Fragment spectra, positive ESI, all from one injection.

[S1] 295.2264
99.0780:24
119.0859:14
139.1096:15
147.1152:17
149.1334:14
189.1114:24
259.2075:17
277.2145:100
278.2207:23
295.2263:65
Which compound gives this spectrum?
The ion is C18H31O3+. Confidence 1.00. RT = 241 s.
Peak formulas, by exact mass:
- 147.1152: C11H15+ (C7H16O3 lost)
- 277.2145: C18H29O2+ (H2O lost)
- 295.2263: C18H31O3+ (precursor)

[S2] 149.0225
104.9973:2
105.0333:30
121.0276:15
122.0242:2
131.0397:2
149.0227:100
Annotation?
The ion is C8H5O3+. Confidence 1.00. RT = 270 s.
Peak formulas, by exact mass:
- 105.0333: C7H5O+ (CO2 lost)
- 121.0276: C7H5O2+ (CO lost)
- 149.0227: C8H5O3+ (precursor)

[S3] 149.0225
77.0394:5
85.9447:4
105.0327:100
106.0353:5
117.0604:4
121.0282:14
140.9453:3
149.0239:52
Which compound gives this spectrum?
The ion is C8H5O3+. Confidence 1.00. RT = 272 s.
Peak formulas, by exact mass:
- 105.0327: C7H5O+ (CO2 lost)
- 121.0282: C7H5O2+ (CO lost)
- 149.0239: C8H5O3+ (precursor)

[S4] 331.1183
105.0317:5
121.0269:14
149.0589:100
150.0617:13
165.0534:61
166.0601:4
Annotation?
Likely formula C18H18O6 ([M+H]+, ion C18H19O6+). Likely class: Benzene and substituted derivatives. Confidence 0.95. RT = 273 s.
Peak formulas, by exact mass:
- 121.0269: C7H5O2+
- 149.0589: C9H9O2+ (C9H10O4 lost)
- 165.0534: C9H9O3+ (C9H10O3 lost)
Ranked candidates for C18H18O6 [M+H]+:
- 15% O=C(OCCOCCOC(=O)c1ccc(O)cc1)c1ccccc1 (in silico)
- 3% O=C(OCCOCCOC(=O)c1ccccc1O)c1ccccc1 (in silico)
- 82% other

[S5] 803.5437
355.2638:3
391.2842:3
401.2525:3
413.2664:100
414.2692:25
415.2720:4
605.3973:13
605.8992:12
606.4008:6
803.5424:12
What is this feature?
The ion is C48H76NaO8+. Likely class: Steroids and steroid derivatives. Confidence 1.00. RT = 296 s.
Peak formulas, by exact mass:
- 413.2664: C26H37O4+
- 605.3973: C33H58NaO8+ (C15H18 lost)
- 803.5424: C48H76NaO8+ (precursor)

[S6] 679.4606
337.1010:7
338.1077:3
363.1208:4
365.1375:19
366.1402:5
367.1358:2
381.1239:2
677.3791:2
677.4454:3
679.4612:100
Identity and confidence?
Unassigned. RT = 312 s

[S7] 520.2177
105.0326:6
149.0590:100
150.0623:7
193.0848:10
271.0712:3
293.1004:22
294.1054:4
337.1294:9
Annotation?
Likely formula C26H30O10 ([M+NH4]+, ion C26H34NO10+). Likely class: Benzene and substituted derivatives. Confidence 0.96. RT = 325 s.
Peak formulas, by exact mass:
- 105.0326: C7H5O+
- 149.0590: C9H9O2+
- 193.0848: C11H13O3+
- 293.1004: C15H17O6+
Ranked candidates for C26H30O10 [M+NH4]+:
- 23% O=C(CCC(=O)OCCOCCOC(=O)c1ccccc1)OCCOCCOC(=O)c1ccccc1 (in silico)
- 77% other

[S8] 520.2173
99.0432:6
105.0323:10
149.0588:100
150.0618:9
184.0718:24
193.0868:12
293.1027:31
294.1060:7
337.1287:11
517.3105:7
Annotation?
The ion is C26H34NO10+. Likely class: Benzene and substituted derivatives. Confidence 0.99. RT = 326 s.
Peak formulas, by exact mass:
- 99.0432: C5H7O2+
- 105.0323: C7H5O+
- 149.0588: C9H9O2+
- 184.0718: C9H12O4+•
- 193.0868: C14H11N+•
- 293.1027: C18H15NO3+•
- 337.1287: C20H19NO4+•

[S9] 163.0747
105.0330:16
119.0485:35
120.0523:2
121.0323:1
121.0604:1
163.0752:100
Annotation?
The ion is C10H11O2+. Confidence 1.00. RT = 335 s.
Peak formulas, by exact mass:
- 105.0330: C7H5O+ (C3H6O lost)
- 119.0485: C8H7O+ (C2H4O lost)
- 163.0752: C10H11O2+ (precursor)
Ranked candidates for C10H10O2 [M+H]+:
- 14% Benzoylacetone, CC(=O)CC(=O)c1ccccc1
- 86% other

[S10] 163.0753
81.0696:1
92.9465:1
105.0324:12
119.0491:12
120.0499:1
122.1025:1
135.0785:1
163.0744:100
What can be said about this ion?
The ion is C10H11O2+. Confidence 1.00. RT = 337 s.
Peak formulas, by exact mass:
- 81.0696: C6H9+ (C4H2O2 lost)
- 105.0324: C7H5O+ (C3H6O lost)
- 119.0491: C8H7O+ (C2H4O lost)
- 163.0744: C10H11O2+ (precursor)

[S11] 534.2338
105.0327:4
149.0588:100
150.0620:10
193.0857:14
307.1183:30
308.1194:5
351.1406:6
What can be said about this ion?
The ion is C27H36NO10+. Likely class: Benzene and substituted derivatives. Confidence 0.98. RT = 339 s.
Peak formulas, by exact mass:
- 105.0327: C7H5O+
- 149.0588: C9H9O2+
- 193.0857: C11H13O3+
- 307.1183: C19H17NO3+•
- 351.1406: C18H23O7+ (C9H13NO3 lost)

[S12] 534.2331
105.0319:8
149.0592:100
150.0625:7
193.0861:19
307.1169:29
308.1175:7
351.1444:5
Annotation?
Likely formula C27H32O10 ([M+NH4]+, ion C27H36NO10+). Likely class: Benzene and substituted derivatives. Confidence 0.98. RT = 340 s.
Peak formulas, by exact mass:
- 105.0319: C7H5O+
- 149.0592: C9H9O2+
Ranked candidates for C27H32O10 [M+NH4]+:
- 20% O=C(CCCC(=O)OCCOCCOC(=O)c1ccccc1)OCCOCCOC(=O)c1ccccc1 (in silico)
- 80% other

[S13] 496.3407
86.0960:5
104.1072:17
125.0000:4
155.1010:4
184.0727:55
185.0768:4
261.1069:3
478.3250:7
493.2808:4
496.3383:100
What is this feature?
Fragments are those of a lysophosphatidylcholine. Mass fits LPC 16:0, C24H50NO7P, as [M+H]+. RT = 346 s.
Peak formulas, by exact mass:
- 86.0960: C5H12N+
- 104.1072: C5H14NO+
- 125.0000: C2H6O4P+
- 184.0727: C5H15NO4P+
- 478.3250: C24H49NO6P+ (H2O lost)
- 496.3383: C24H51NO7P+ (precursor)

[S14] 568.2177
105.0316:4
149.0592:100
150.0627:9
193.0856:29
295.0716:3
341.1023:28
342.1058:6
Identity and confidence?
The ion is C30H34NO10+. Confidence 0.99. RT = 353 s.
Peak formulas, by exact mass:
- 149.0592: C9H9O2+
- 193.0856: C11H13O3+
- 341.1023: C22H15NO3+•

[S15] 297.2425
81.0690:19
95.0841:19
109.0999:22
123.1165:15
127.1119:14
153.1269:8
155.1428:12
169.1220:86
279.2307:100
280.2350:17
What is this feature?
The ion is C18H33O3+. Confidence 1.00. RT = 373 s.
Peak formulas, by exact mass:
- 81.0690: C6H9+
- 95.0841: C7H11+
- 109.0999: C8H13+ (C10H20O3 lost)
- 123.1165: C9H15+ (C9H18O3 lost)
- 127.1119: C8H15O+ (C10H18O2 lost)
- 153.1269: C10H17O+ (C8H16O2 lost)
- 155.1428: C10H19O+ (C8H14O2 lost)
- 169.1220: C10H17O2+ (C8H16O lost)
- 279.2307: C18H31O2+ (H2O lost)

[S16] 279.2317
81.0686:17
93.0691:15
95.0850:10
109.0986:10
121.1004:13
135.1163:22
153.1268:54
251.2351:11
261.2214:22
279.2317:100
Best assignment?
The ion is C18H31O2+. Confidence 1.00. RT = 378 s.
Peak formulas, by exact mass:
- 81.0686: C6H9+ (C12H22O2 lost)
- 93.0691: C7H9+ (C11H22O2 lost)
- 95.0850: C7H11+ (C11H20O2 lost)
- 121.1004: C9H13+ (C9H18O2 lost)
- 135.1163: C10H15+ (C8H16O2 lost)
- 153.1268: C10H17O+ (C8H14O lost)
- 251.2351: C17H31O+ (CO lost)
- 279.2317: C18H31O2+ (precursor)

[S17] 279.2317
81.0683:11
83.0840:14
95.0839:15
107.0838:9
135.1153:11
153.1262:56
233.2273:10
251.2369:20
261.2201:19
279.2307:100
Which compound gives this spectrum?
The ion is C18H31O2+. Confidence 1.00. RT = 378 s.
Peak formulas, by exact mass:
- 135.1153: C10H15+ (C8H16O2 lost)
- 153.1262: C10H17O+ (C8H14O lost)
- 261.2201: C18H29O+ (H2O lost)
- 279.2307: C18H31O2+ (precursor)

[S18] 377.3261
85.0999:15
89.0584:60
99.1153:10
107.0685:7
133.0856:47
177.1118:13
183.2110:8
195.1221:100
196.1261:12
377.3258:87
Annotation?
Likely formula C21H44O5 ([M+H]+, ion C21H45O5+). Likely class: Organooxygen compounds. Confidence 0.99. RT = 403 s.
Peak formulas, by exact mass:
- 85.0999: C6H13+
- 99.1153: C7H15+
- 195.1221: C8H19O5+ (C13H26 lost)
- 377.3258: C21H45O5+ (precursor)
Ranked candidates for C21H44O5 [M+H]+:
- 43% 2-[2-[2-(2-tridecoxyethoxy)ethoxy]ethoxy]ethanol, CCCCCCCCCCCCCOCCOCCOCCOCCO
- 5% 2-[2-[2-[2-(11-methyldodecoxy)ethoxy]ethoxy]ethoxy]ethanol, CC(C)CCCCCCCCCCOCCOCCOCCOCCO
- 52% other

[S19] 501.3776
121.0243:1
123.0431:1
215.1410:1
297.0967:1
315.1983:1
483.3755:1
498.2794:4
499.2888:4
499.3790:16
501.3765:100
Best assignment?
Not annotated. RT = 435 s

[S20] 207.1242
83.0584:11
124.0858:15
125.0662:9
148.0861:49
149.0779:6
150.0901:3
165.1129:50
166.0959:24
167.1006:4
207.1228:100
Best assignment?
The ion is C10H15N4O+. Confidence 1.00. RT = 517 s.
Peak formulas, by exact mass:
- 124.0858: C6H10N3+ (C4H5NO lost)
- 148.0861: C8H10N3+ (C2H5NO lost)
- 165.1129: C8H13N4+ (C2H2O lost)
- 166.0959: C8H12N3O+ (C2H3N lost)
- 207.1228: C10H15N4O+ (precursor)

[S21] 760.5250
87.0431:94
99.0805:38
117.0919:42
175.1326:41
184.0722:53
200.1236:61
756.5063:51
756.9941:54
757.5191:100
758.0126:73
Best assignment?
ether phosphatidylcholine; PC O-36:8; C44H74NO7P; [M+H]+. RT = 522 s.
Peak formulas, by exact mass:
- 87.0431: C4H7O2+
- 99.0805: C6H11O+
- 175.1326: C9H19O3+
- 184.0722: C5H15NO4P+

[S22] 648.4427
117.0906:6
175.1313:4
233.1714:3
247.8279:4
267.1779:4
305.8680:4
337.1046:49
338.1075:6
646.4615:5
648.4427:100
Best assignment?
Unknown. RT = 582 s

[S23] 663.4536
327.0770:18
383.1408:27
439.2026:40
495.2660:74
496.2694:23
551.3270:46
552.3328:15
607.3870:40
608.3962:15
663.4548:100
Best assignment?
Tris(2,4-di-tert-butylphenyl)phosphate, C42H63O4P, [M+H]+, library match (level 2). SMILES CC(C)(C)c1ccc(OP(=O)(Oc2ccc(C(C)(C)C)cc2C(C)(C)C)Oc2ccc(C(C)(C)C)cc2C(C)(C)C)c(C(C)(C)C)c1. Class: Organic phosphoric acids and derivatives. RT = 618 s.
Peak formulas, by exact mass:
- 327.0770: C18H16O4P+
- 551.3270: C34H48O4P+ (C8H16 lost)
- 607.3870: C38H56O4P+ (C4H8 lost)
- 608.3962: C38H57O4P+•
- 663.4548: C42H64O4P+ (precursor)

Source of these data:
Species: Homo sapiens
Acquired on: maXis
Material: feces
Study: Danone fermentation study
Keywords: fecal, fermentation, fermented foods
